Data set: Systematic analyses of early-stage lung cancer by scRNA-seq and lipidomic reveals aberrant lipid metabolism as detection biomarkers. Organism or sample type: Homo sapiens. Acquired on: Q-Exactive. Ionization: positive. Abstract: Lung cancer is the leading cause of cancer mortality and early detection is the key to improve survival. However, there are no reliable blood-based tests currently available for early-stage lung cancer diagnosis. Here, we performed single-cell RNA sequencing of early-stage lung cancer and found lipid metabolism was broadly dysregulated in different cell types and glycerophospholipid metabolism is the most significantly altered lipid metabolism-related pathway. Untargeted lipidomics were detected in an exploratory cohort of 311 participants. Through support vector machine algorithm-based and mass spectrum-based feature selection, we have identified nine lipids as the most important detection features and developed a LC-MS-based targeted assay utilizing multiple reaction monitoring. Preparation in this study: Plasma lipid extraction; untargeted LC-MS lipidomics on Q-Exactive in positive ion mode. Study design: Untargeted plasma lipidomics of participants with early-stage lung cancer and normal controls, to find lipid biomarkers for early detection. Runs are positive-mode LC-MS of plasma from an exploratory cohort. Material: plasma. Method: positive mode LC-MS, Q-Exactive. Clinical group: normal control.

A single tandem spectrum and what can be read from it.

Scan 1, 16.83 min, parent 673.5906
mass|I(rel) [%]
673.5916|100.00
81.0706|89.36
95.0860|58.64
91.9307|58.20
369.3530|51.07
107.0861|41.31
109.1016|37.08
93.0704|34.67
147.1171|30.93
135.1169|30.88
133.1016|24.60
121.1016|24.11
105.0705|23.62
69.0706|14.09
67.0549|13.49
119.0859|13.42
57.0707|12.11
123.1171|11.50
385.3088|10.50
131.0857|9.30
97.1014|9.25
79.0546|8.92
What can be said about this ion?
Composition C47H77O2+; not identified further. This ion alone may not settle the call. Confidence 0.94.
Annotated peaks: 57.0707: C4H9+; 67.0549: C5H7+; 69.0706: C5H9+; 79.0546: C6H7+; 81.0706: C6H9+; 93.0704: C7H9+; 95.0860: C7H11+; 97.1014: C7H13+; 105.0705: C8H9+; 107.0861: C8H11+; 109.1016: C8H13+; 119.0859: C9H11+; 121.1016: C9H13+; 123.1171: C9H15+; 131.0857: C10H11+; 133.1016: C10H13+; 135.1169: C10H15+; 147.1171: C11H15+; 369.3530: C27H45+; 673.5916: C47H77O2+ (precursor)
